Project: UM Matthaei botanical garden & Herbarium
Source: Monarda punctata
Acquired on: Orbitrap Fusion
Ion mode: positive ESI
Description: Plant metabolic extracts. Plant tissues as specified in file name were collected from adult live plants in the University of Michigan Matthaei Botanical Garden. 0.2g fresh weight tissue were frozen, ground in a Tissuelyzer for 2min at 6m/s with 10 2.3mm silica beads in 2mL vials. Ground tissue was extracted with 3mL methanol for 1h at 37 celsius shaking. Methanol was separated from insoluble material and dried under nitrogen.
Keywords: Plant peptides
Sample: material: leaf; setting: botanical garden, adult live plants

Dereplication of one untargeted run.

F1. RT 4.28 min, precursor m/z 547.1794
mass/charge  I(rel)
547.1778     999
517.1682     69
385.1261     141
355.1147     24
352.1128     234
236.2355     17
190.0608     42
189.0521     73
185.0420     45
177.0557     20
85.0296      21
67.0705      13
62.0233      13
Likely formula C25H32O12 ([M+Na]+, ion C25H32NaO12+).
Candidates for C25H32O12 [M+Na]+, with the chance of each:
- COc1cc(C(=O)C(CO)Oc2ccc(CCCO)cc2OC2OC(CO)C(O)C(O)C2O)ccc1O (in silico), p=0.17
- other, p=0.83
Annotated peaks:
- 177.0557 C10H9O3+
- 185.0420 C6H10NaO5+
- 189.0521 C9H10NaO3+
- 190.0608 C9H11NaO3+•
- 352.1128 C15H21NaO8+•
- 355.1147 C18H20NaO6+
- 385.1261 C19H22NaO7+
- 517.1682 C24H30NaO11+ (CH2O lost)
- 547.1778 C25H32NaO12+ precursor

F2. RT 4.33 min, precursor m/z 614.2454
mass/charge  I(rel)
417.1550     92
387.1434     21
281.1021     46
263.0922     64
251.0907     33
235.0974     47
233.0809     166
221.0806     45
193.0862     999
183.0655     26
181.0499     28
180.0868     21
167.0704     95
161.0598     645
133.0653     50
Likely formula C28H36O14 ([M+NH4]+, ion C28H40NO14+). Likely class: Lignan glycosides.
Candidates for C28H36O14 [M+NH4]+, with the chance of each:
- COc1cc(C2OCC3C(c4cc(OC)c(OC5OC(CO)C(O)C(O)C5O)c(OC)c4)OCC23O)cc(OC)c1O (in silico), p=0.09
- COc1cc(C2OCC3(O)C(c4cc(OC)c(OC5OC(CO)C(O)C(O)C5O)c(OC)c4)OCC23)cc(OC)c1O (in silico), p=0.07
- other, p=0.84
Annotated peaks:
- 133.0653 C9H9O+
- 161.0598 C10H9O2+
- 167.0704 C9H11O3+
- 193.0862 C11H13O3+
- 221.0806 C12H13O4+
- 233.0809 C13H13O4+
- 235.0974 C13H15O4+
- 263.0922 C14H15O5+
- 281.1021 C14H17O6+
- 417.1550 C22H25O8+

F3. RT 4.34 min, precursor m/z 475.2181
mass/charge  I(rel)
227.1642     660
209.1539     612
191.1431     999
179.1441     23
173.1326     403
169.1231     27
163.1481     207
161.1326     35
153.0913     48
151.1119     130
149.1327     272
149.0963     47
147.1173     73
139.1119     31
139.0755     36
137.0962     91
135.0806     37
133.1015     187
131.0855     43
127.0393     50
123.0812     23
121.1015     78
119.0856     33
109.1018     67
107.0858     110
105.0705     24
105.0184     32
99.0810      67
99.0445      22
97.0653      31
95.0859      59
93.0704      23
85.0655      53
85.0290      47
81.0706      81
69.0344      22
Ion formula C22H35O11+; adduct and structure open.
Annotated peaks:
- 81.0706 C6H9+
- 85.0290 C4H5O2+
- 85.0655 C5H9O+
- 95.0859 C7H11+
- 99.0810 C6H11O+
- 107.0858 C8H11+
- 109.1018 C8H13+
- 121.1015 C9H13+
- 127.0393 C6H7O3+
- 131.0855 C10H11+
- 133.1015 C10H13+
- 137.0962 C9H13O+
- 147.1173 C11H15+
- 149.0963 C10H13O+
- 149.1327 C11H17+
- 151.1119 C10H15O+
- 153.0913 C9H13O2+
- 163.1481 C12H19+
- 173.1326 C13H17+
- 191.1431 C13H19O+
- 209.1539 C13H21O2+
- 227.1642 C13H23O3+

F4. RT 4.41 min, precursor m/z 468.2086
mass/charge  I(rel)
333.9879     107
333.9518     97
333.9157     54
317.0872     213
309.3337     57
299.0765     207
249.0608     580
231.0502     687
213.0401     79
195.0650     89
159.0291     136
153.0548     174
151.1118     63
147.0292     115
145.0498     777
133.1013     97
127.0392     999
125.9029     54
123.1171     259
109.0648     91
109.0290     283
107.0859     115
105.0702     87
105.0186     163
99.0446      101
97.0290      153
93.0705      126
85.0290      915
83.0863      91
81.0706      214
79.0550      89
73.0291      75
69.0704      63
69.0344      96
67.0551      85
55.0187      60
Likely formula C19H30O12 ([M+NH4]+, ion C19H34NO12+).
Annotated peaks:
- 55.0187 C3H3O+
- 67.0551 C5H7+
- 69.0344 C4H5O+
- 69.0704 C5H9+
- 73.0291 C3H5O2+
- 79.0550 C6H7+
- 81.0706 C6H9+
- 83.0863 C6H11+
- 85.0290 C4H5O2+
- 93.0705 C7H9+
- 97.0290 C5H5O2+
- 99.0446 C5H7O2+
- 105.0186 C3H5O4+
- 105.0702 C8H9+
- 107.0859 C8H11+
- 109.0290 C6H5O2+
- 109.0648 C7H9O+
- 123.1171 C9H15+
- 127.0392 C6H7O3+
- 133.1013 C10H13+
- 145.0498 C6H9O4+
- 147.0292 C5H7O5+
- 151.1118 C10H15O+
- 153.0548 C8H9O3+
- 159.0291 C6H7O5+
- 195.0650 C10H11O4+
- 213.0401 C9H9O6+
- 231.0502 C9H11O7+
- 249.0608 C9H13O8+

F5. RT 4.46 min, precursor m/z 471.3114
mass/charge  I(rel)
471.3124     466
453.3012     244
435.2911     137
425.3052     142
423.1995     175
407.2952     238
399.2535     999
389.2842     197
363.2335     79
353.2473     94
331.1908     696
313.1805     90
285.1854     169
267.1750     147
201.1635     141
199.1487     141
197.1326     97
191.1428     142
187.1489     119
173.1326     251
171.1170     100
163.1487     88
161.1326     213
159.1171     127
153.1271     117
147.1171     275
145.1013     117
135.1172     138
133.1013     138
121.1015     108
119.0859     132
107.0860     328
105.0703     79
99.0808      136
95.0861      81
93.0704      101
Ion formula C29H43O5+; adduct and structure open.
Annotated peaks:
- 93.0704 C7H9+
- 95.0861 C7H11+
- 99.0808 C6H11O+
- 105.0703 C8H9+
- 107.0860 C8H11+
- 119.0859 C9H11+
- 121.1015 C9H13+
- 133.1013 C10H13+
- 135.1172 C10H15+
- 145.1013 C11H13+
- 147.1171 C11H15+
- 153.1271 C10H17O+
- 159.1171 C12H15+
- 161.1326 C12H17+
- 163.1487 C12H19+
- 171.1170 C13H15+
- 173.1326 C13H17+
- 187.1489 C14H19+
- 191.1428 C13H19O+
- 197.1326 C15H17+
- 199.1487 C15H19+
- 201.1635 C15H21+
- 267.1750 C19H23O+
- 285.1854 C19H25O2+
- 313.1805 C20H25O3+
- 331.1908 C20H27O4+
- 353.2473 C24H33O2+
- 389.2842 C28H37O+ (CH6O4 lost)
- 399.2535 C25H35O4+ (C4H8O lost)
- 407.2952 C28H39O2+ (CH2O2 + H2O lost)
- 425.3052 C28H41O3+ (CH2O2 lost)
- 435.2911 C29H39O3+ (2 H2O lost)
- 453.3012 C29H41O4+ (H2O lost)
- 471.3124 C29H43O5+ precursor

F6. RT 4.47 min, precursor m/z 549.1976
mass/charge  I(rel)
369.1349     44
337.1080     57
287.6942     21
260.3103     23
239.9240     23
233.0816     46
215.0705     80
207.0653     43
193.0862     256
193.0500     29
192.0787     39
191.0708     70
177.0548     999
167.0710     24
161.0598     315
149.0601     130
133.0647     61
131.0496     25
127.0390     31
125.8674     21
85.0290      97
Ion formula C27H33O12+; adduct and structure open.
Annotated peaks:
- 85.0290 C4H5O2+
- 133.0647 C9H9O+
- 149.0601 C9H9O2+
- 161.0598 C10H9O2+
- 177.0548 C10H9O3+
- 191.0708 C11H11O3+
- 193.0862 C11H13O3+
- 207.0653 C11H11O4+
- 215.0705 C13H11O3+
- 233.0816 C13H13O4+
- 337.1080 C20H17O5+
- 369.1349 C21H21O6+

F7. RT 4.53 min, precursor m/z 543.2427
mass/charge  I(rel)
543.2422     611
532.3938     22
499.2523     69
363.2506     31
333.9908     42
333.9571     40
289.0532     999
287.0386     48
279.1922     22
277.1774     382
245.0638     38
Likely formula C24H40O12 ([M+Na]+, ion C24H40NaO12+).
Annotated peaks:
- 277.1774 C15H26NaO3+
- 287.0386 C9H12NaO9+
- 289.0532 C9H14NaO9+
- 499.2523 C23H40NaO10+ (CO2 lost)
- 543.2422 C24H40NaO12+ precursor

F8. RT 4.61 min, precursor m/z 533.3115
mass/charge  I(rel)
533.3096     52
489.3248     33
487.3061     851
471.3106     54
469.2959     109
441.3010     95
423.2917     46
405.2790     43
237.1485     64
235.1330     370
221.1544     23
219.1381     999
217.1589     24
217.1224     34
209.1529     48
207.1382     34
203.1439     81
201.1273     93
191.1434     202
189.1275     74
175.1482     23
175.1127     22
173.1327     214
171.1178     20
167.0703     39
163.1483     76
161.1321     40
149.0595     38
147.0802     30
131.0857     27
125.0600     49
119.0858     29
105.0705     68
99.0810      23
Ion formula C30H45O8+; adduct and structure open.
Annotated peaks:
- 105.0705 C8H9+
- 125.0600 C7H9O2+
- 163.1483 C12H19+
- 173.1327 C13H17+
- 189.1275 C13H17O+
- 191.1434 C13H19O+
- 201.1273 C14H17O+
- 203.1439 C14H19O+
- 219.1381 C14H19O2+
- 235.1330 C14H19O3+
- 237.1485 C14H21O3+
- 405.2790 C28H37O2+
- 423.2917 C28H39O3+
- 441.3010 C28H41O4+ (C2H4O4 lost)
- 469.2959 C29H41O5+ (CH2O2 + H2O lost)
- 471.3106 C29H43O5+ (CH2O3 lost)
- 487.3061 C29H43O6+ (CH2O2 lost)
- 533.3096 C30H45O8+ precursor

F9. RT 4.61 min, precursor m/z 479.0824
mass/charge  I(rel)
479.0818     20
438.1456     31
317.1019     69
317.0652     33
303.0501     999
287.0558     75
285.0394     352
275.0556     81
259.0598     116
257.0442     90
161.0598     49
Ion formula C21H19O13+; adduct and structure open.
Annotated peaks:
- 161.0598 C10H9O2+
- 257.0442 C14H9O5+
- 259.0598 C14H11O5+
- 275.0556 C14H11O6+
- 285.0394 C15H9O6+
- 287.0558 C15H11O6+
- 303.0501 C15H11O7+
- 317.1019 C17H17O6+
- 479.0818 C21H19O13+ precursor

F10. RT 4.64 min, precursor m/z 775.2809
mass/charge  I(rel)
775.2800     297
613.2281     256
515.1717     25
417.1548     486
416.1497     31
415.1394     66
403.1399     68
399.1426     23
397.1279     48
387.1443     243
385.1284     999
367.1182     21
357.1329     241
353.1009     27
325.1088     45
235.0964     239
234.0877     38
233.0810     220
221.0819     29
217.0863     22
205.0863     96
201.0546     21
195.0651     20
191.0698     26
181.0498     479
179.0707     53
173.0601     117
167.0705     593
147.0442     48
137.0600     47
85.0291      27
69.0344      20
Ion formula C38H47O17+; adduct and structure open. Likely class: Lignan glycosides.
Annotated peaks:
- 137.0600 C8H9O2+
- 147.0442 C9H7O2+
- 167.0705 C9H11O3+
- 173.0601 C11H9O2+
- 179.0707 C10H11O3+
- 181.0498 C9H9O4+
- 205.0863 C12H13O3+
- 233.0810 C13H13O4+
- 235.0964 C13H15O4+
- 325.1088 C19H17O5+
- 357.1329 C20H21O6+
- 385.1284 C21H21O7+
- 387.1443 C21H23O7+
- 397.1279 C22H21O7+
- 403.1399 C21H23O8+
- 415.1394 C22H23O8+
- 417.1548 C22H25O8+
- 613.2281 C32H37O12+
- 775.2800 C38H47O17+ precursor

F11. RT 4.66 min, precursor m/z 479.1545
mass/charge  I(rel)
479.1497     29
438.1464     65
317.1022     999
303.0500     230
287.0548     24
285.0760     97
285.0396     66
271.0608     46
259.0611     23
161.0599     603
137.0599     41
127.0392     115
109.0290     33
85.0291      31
Ion formula C23H27O11+; adduct and structure open.
Annotated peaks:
- 127.0392 C6H7O3+
- 137.0599 C8H9O2+
- 161.0599 C10H9O2+
- 271.0608 C15H11O5+
- 285.0396 C15H9O6+
- 285.0760 C16H13O5+
- 303.0500 C15H11O7+
- 317.1022 C17H17O6+

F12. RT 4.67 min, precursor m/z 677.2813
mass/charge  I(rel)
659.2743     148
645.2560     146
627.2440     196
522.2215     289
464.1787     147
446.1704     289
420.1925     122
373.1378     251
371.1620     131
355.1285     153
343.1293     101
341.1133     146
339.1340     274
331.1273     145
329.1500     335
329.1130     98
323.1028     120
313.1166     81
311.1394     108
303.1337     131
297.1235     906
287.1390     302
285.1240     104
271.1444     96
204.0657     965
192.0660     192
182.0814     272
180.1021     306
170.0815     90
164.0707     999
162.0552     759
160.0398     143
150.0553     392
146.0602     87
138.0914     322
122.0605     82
Likely formula C35H40N4O10 ([M+H]+, ion C35H41N4O10+). Likely class: Tetrapyrroles and derivatives.
Annotated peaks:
- 122.0605 C7H8NO+
- 138.0914 C8H12NO+
- 146.0602 C9H8NO+
- 150.0553 C8H8NO2+
- 160.0398 C9H6NO2+
- 162.0552 C9H8NO2+
- 164.0707 C9H10NO2+
- 170.0815 C8H12NO3+
- 180.1021 C10H14NO2+
- 182.0814 C9H12NO3+
- 192.0660 C10H10NO3+
- 204.0657 C11H10NO3+
- 271.1444 C16H19N2O2+
- 285.1240 C16H17N2O3+
- 287.1390 C16H19N2O3+
- 297.1235 C17H17N2O3+
- 303.1337 C16H19N2O4+
- 311.1394 C18H19N2O3+
- 323.1028 C18H15N2O4+
- 329.1130 C17H17N2O5+
- 329.1500 C18H21N2O4+
- 331.1273 C14H21NO8+•
- 339.1340 C19H19N2O4+
- 341.1133 C18H17N2O5+
- 343.1293 C18H19N2O5+
- 355.1285 C19H19N2O5+
- 371.1620 C20H23N2O5+
- 373.1378 C16H23NO9+•
- 420.1925 C24H26N3O4+
- 446.1704 C25H24N3O5+
- 522.2215 C25H34N2O10+•
- 627.2440 C34H35N4O8+ (CH6O2 lost)
- 645.2560 C34H37N4O9+ (CH4O lost)
- 659.2743 C35H39N4O9+ (H2O lost)

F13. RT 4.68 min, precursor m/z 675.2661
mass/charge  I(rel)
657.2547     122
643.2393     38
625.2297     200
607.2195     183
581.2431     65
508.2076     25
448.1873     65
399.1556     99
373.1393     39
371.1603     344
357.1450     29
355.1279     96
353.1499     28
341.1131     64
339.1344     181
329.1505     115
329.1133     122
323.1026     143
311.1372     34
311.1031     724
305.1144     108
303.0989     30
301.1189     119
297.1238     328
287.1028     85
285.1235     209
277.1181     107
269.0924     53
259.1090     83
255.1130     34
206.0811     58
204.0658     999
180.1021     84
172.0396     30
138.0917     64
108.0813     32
Likely formula C35H38N4O10 ([M+H]+, ion C35H39N4O10+). Likely class: Tetrapyrroles and derivatives.
Candidates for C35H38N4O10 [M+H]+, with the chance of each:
- C=CC1=C(C(=O)O)C(Cc2[nH]c(C3c4[nH]c(Cc5[nH]c(C=O)c(C)c5CCO)c(C)c4C(=O)C3C(=O)OC)c(CCC(=O)O)c2C)NC1=O (in silico), p=0.07
- CCc1c(Cc2[nH]c3c(c2C)C(=O)C(C(=O)OC)C3c2[nH]c(C=C3NC(=O)C(C(O)CO)=C3C)c(C)c2CCC(=O)O)[nH]c(C=O)c1C=O (in silico), p=0.03
- other, p=0.90
Annotated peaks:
- 138.0917 C8H12NO+
- 180.1021 C10H14NO2+
- 204.0658 C11H10NO3+
- 206.0811 C11H12NO3+
- 259.1090 C14H15N2O3+
- 269.0924 C15H13N2O3+
- 277.1181 C14H17N2O4+
- 285.1235 C16H17N2O3+
- 287.1028 C15H15N2O4+
- 297.1238 C17H17N2O3+
- 301.1189 C16H17N2O4+
- 305.1144 C15H17N2O5+
- 311.1031 C17H15N2O4+
- 323.1026 C18H15N2O4+
- 329.1133 C17H17N2O5+
- 329.1505 C18H21N2O4+
- 339.1344 C19H19N2O4+
- 341.1131 C18H17N2O5+
- 371.1603 C20H23N2O5+
- 399.1556 C21H23N2O6+
- 448.1873 C25H26N3O5+
- 607.2195 C34H31N4O7+ (CH8O3 lost)
- 625.2297 C34H33N4O8+ (CH6O2 lost)
- 657.2547 C35H37N4O9+ (H2O lost)

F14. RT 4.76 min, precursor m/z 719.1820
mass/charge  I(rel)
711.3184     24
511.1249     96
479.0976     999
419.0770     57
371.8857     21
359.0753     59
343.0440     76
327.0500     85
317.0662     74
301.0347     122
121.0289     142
Level 4: C33H34O18 | [M+H]+.
Annotated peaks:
- 121.0289 C7H5O2+
- 301.0347 C15H9O7+
- 317.0662 C16H13O7+
- 327.0500 C17H11O7+
- 359.0753 C18H15O8+
- 419.0770 C23H15O8+
- 479.0976 C25H19O10+
- 511.1249 C26H23O11+

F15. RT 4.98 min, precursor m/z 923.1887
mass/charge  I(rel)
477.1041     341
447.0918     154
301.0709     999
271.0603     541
Unassigned.

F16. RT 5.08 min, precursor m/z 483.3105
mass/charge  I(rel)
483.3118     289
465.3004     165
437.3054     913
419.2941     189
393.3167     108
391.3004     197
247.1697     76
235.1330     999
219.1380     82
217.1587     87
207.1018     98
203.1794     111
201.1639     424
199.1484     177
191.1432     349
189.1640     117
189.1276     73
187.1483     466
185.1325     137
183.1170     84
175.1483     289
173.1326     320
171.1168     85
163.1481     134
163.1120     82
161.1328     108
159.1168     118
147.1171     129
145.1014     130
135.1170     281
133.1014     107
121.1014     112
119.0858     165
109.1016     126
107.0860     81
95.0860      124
Ion formula C30H43O5+; adduct and structure open.
Annotated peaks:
- 95.0860 C7H11+
- 107.0860 C8H11+
- 109.1016 C8H13+
- 119.0858 C9H11+
- 121.1014 C9H13+
- 133.1014 C10H13+
- 135.1170 C10H15+
- 145.1014 C11H13+
- 147.1171 C11H15+
- 159.1168 C12H15+
- 161.1328 C12H17+
- 163.1120 C11H15O+
- 163.1481 C12H19+
- 171.1168 C13H15+
- 173.1326 C13H17+
- 175.1483 C13H19+
- 183.1170 C14H15+
- 185.1325 C14H17+
- 187.1483 C14H19+
- 189.1276 C13H17O+
- 189.1640 C14H21+
- 191.1432 C13H19O+
- 199.1484 C15H19+
- 201.1639 C15H21+
- 203.1794 C15H23+
- 207.1018 C12H15O3+
- 217.1587 C15H21O+
- 219.1380 C14H19O2+
- 235.1330 C14H19O3+
- 247.1697 C16H23O2+
- 391.3004 C28H39O+ (C2H4O4 lost)
- 393.3167 C28H41O+ (C2H2O4 lost)
- 419.2941 C29H39O2+ (CH2O2 + H2O lost)
- 437.3054 C29H41O3+ (CH2O2 lost)
- 465.3004 C30H41O4+ (H2O lost)
- 483.3118 C30H43O5+ precursor

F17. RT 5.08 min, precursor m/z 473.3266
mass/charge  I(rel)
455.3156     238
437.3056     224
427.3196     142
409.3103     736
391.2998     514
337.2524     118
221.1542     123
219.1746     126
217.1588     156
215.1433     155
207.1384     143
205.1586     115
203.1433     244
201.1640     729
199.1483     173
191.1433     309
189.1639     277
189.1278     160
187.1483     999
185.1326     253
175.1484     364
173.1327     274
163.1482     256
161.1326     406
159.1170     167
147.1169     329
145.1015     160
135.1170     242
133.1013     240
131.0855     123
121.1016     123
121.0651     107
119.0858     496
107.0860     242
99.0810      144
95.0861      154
Level 3: related to the [M+H]+ ion of ilexgeninA, CC1CCC2(C(=O)O)CCC3(C)C(=CCC4C5(C)CCC(O)C(C)(C(=O)O)C5CCC43C)C2C1(C)O, with -CH2O (-30.0106 Da). Formula C29H44O5, [M+H]+. The scaffold is a hypothesis.
Annotated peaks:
- 95.0861 C7H11+
- 107.0860 C8H11+
- 119.0858 C9H11+
- 121.1016 C9H13+
- 131.0855 C10H11+
- 133.1013 C10H13+
- 135.1170 C10H15+
- 145.1015 C11H13+
- 147.1169 C11H15+
- 159.1170 C12H15+
- 161.1326 C12H17+
- 163.1482 C12H19+
- 173.1327 C13H17+
- 175.1484 C13H19+
- 185.1326 C14H17+
- 187.1483 C14H19+
- 189.1278 C13H17O+
- 189.1639 C14H21+
- 191.1433 C13H19O+
- 199.1483 C15H19+
- 201.1640 C15H21+
- 217.1588 C15H21O+
- 219.1746 C15H23O+
- 221.1542 C14H21O2+
- 391.2998 C28H39O+ (CH6O4 lost)
- 409.3103 C28H41O2+ (CH2O2 + H2O lost)
- 437.3056 C29H41O3+ (2 H2O lost)
- 455.3156 C29H43O4+ (H2O lost)

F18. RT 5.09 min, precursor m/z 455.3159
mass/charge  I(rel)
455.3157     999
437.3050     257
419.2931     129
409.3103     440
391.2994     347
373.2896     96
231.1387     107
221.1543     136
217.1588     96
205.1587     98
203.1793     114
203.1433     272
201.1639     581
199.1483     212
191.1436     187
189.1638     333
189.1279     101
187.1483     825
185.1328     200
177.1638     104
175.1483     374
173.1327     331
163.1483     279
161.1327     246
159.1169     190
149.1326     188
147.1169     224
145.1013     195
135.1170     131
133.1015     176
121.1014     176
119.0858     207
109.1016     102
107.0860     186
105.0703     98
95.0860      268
Level 3: related to the [M+H]+ ion of a known compound, C=C(C)C1CCC2(C(=O)O)CCC3(C)C(CCC4C5(C)CCC(=O)C(C)(C)C5C(O)CC43C)C12, with -CH4 (-16.0313 Da). Formula C29H42O4, [M+H]+. Treat the relationship as a lead only. May be an in-source fragment of F17.
Annotated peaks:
- 95.0860 C7H11+
- 105.0703 C8H9+
- 107.0860 C8H11+
- 109.1016 C8H13+
- 119.0858 C9H11+
- 121.1014 C9H13+
- 133.1015 C10H13+
- 135.1170 C10H15+
- 145.1013 C11H13+
- 147.1169 C11H15+
- 149.1326 C11H17+
- 159.1169 C12H15+
- 161.1327 C12H17+
- 163.1483 C12H19+
- 173.1327 C13H17+
- 175.1483 C13H19+
- 177.1638 C13H21+
- 185.1328 C14H17+
- 187.1483 C14H19+
- 189.1279 C13H17O+
- 189.1638 C14H21+
- 199.1483 C15H19+
- 201.1639 C15H21+
- 203.1433 C14H19O+
- 203.1793 C15H23+
- 205.1587 C14H21O+
- 217.1588 C15H21O+
- 373.2896 C28H37+ (CH6O4 lost)
- 391.2994 C28H39O+ (CH2O2 + H2O lost)
- 437.3050 C29H41O3+ (H2O lost)
- 455.3157 C29H43O4+ precursor
